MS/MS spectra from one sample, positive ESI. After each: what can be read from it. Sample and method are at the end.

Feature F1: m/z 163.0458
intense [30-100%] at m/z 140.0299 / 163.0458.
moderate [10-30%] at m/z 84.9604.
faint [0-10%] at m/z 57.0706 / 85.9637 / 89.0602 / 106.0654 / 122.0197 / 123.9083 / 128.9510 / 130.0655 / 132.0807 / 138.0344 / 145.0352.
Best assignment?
Not annotated. Elutes at 238 s.

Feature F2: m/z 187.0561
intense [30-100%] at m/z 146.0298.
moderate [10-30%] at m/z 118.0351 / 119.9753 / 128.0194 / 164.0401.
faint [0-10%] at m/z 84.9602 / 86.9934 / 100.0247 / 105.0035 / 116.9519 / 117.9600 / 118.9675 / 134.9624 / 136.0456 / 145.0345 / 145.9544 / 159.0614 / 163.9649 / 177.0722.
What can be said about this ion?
Not annotated. Elutes at 258 s.

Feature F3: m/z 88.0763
intense [30-100%] at m/z 60.0451 [C2H6NO+] / 70.0658 [C4H8N+] / 88.0763 [C4H10NO+ precursor].
moderate [10-30%] at m/z 56.9655 / 58.0658 [C3H8N+] / 71.0134.
faint [0-10%] at m/z 54.9626 / 71.0498 [C4H7O+].
What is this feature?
C4H10NO+; most likely C4H9NO as [M+H]+. No structure assigned. Estimated probability 0.91. Elutes at 230 s.
Structure candidates for C4H9NO [M+H]+, most likely first: 0.43 N-ethylacetamide, CCNC(C)=O; 0.06 3-methylazetidin-2-ol, CC1CNC1O; 0.06 1-methylazetidin-2-ol, CN1CCC1O; 0.04 2-methylazetidin-2-ol, CC1(O)CCN1; 0.41 other

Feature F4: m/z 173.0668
intense [30-100%] at m/z 87.0559 [C3H7N2O+] / 113.0349 [C4H5N2O2+] / 130.0613 [C4H8N3O2+].
moderate [10-30%] at m/z 55.0298 [C2H3N2+] / 131.9744.
faint [0-10%] at m/z 60.0451 [C2H6NO+] / 61.0403 / 98.0354 / 98.9870 / 105.9350 / 116.9975 / 128.9510 / 129.0297 [C4H5N2O3+] / 149.9848 / 154.9903 / 158.0238 / 173.0670 [C5H9N4O3+ precursor].
What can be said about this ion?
Composition C5H9N4O3+; not identified further. Estimated probability 0.99. Elutes at 223 s.

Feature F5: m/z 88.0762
intense [30-100%] at m/z 70.0658 [C4H8N+] / 88.0763 [C4H10NO+ precursor].
moderate [10-30%] at m/z 58.0658 [C3H8N+] / 60.0450 [C2H6NO+].
faint [0-10%] at m/z 56.9655 / 59.0498 [C3H7O+] / 60.0435 / 71.0134.
Annotation?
C4H10NO+; most likely C4H9NO as [M+H]+. No structure assigned. Estimated probability 0.95. Elutes at 219 s.
Structure candidates for C4H9NO [M+H]+, most likely first: 0.41 Morpholine, C1COCCN1; 0.05 2-(1-Aziridinyl)ethanol, OCCN1CC1; 0.54 other

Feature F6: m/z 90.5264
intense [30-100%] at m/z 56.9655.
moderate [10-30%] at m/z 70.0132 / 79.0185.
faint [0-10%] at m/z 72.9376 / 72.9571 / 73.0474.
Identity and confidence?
Unassigned. Elutes at 234 s.

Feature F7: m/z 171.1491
intense [30-100%] at m/z 89.0715 [C3H9N2O+] / 171.1493 [C9H19N2O+ precursor].
moderate [10-30%] at m/z 72.0451 [C3H6NO+] / 125.0236 / 148.0274.
faint [0-10%] at m/z 51.9836 / 55.0550 [C4H7+] / 83.0862 [C6H11+] / 84.0217 / 107.0857 [C8H11+] / 118.0439 / 124.9575 / 126.9558 / 129.9793 / 130.0172 / 135.0804 / 153.0188 / 153.1268 / 165.0076.
Best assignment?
C9H19N2O+; most likely C9H18N2O as [M+H]+. No structure assigned. Estimated probability 0.97. Elutes at 224 s.
Structure candidates for C9H18N2O [M+H]+, most likely first: 0.13 3-Cyclohexyl-1,1-dimethylurea, CN(C)C(=O)NC1CCCCC1; 0.87 other

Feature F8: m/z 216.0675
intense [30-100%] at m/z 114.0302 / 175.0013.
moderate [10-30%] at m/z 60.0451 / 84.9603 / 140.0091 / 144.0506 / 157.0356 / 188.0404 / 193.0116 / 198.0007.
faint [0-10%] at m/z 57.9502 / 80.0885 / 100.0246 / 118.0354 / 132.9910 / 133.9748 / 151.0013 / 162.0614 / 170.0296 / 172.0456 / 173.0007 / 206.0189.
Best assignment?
No annotation. Elutes at 224 s.

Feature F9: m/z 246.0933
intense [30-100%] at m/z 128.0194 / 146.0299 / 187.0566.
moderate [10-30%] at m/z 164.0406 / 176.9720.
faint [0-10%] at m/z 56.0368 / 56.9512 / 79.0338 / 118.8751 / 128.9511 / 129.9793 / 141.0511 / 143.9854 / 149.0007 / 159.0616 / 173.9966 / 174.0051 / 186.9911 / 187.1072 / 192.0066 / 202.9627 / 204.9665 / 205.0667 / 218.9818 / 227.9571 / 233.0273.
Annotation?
No confident match or formula. Elutes at 224 s.

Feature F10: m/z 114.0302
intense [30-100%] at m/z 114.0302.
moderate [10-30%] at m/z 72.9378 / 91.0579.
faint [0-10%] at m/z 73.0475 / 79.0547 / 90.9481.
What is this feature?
Not annotated. Elutes at 231 s.

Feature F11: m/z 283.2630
intense [30-100%] at m/z 283.2631 [C18H35O2+ precursor].
moderate [10-30%] at m/z 69.0705 [C5H9+] / 81.0704 [C6H9+] / 83.0862 [C6H11+] / 95.0860 [C7H11+] / 109.1016 [C8H13+] / 247.2421 [C18H31+].
faint [0-10%] at m/z 55.0550 [C4H7+] / 57.0706 [C4H9+] / 59.9824 / 67.0549 [C5H7+] / 71.0498 [C4H7O+] / 71.0862 [C5H11+] / 85.1017 [C6H13+] / 97.1017 [C7H13+] / 107.0857 [C8H11+] / 111.1172 [C8H15+] / 121.1016 [C9H13+] / 123.1170 [C9H15+] / 135.1170 [C10H15+] / 149.1329 [C11H17+] / 163.1481 / 181.0088 / 196.9292 / 229.2631 / 265.2527 [C18H33O+].
Best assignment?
C18H35O2+; most likely C18H34O2 as [M+H]+. No structure assigned. Estimated probability 0.78. Elutes at 257 s.

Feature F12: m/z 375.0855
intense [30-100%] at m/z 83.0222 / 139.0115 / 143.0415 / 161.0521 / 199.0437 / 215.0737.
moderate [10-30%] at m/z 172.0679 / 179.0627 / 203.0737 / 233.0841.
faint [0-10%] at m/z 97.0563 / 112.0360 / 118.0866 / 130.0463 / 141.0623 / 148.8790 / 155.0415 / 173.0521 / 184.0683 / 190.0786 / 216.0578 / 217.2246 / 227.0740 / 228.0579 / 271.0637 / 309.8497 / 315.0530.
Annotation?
No annotation. Elutes at 216 s.

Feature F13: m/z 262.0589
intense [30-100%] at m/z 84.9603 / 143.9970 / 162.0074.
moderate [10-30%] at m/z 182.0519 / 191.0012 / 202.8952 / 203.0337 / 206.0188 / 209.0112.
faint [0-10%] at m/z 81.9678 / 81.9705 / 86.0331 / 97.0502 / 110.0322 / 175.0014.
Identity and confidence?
Unassigned. Elutes at 236 s.

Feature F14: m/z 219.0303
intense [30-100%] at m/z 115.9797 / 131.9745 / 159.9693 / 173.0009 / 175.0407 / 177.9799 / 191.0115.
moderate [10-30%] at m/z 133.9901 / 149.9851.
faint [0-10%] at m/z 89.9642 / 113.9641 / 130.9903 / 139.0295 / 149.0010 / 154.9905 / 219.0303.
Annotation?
Not annotated. Elutes at 218 s.

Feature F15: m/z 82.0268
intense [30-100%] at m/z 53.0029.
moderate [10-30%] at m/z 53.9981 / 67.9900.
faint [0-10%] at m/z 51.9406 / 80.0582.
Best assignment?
No confident match or formula. Elutes at 260 s.

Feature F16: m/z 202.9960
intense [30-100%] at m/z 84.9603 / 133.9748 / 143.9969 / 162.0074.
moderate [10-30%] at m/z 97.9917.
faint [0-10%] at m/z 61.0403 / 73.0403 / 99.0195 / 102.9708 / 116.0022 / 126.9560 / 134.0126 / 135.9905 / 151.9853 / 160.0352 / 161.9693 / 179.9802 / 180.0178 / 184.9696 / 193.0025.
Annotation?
Unassigned. Elutes at 236 s.

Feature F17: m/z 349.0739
intense [30-100%] at m/z 331.0634 [C11H16NaO10+] / 349.0740 [C11H18NaO11+ precursor].
moderate [10-30%] at m/z 185.0421 [C6H10NaO5+] / 187.0580 [C6H12NaO5+] / 269.0635 [C10H14NaO7+].
faint [0-10%] at m/z 167.0314 / 169.0109 [C5H6NaO5+] / 169.0468 / 176.9724 / 203.0528 [C6H12NaO6+] / 271.0418 / 287.0742 [C10H16NaO8+] / 288.3118 / 300.3448.
What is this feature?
C11H18NaO11+; most likely C11H18O11 as [M+Na]+. No structure assigned. Estimated probability 0.96. Elutes at 231 s.

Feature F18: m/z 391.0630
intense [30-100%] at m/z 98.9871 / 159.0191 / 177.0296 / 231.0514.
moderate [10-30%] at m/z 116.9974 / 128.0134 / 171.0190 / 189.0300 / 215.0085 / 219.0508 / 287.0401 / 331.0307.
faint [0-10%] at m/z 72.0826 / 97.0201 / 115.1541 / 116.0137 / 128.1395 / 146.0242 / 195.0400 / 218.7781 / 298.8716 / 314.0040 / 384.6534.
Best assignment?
Unknown. Elutes at 217 s.

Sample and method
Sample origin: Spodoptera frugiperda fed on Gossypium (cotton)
Instrument: Q Exactive
Preparation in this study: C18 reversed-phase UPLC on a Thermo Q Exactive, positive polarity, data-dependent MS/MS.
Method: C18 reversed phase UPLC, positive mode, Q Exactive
Material: larval faeces
Dataset: Massive Cotton pos gutcontent faeces
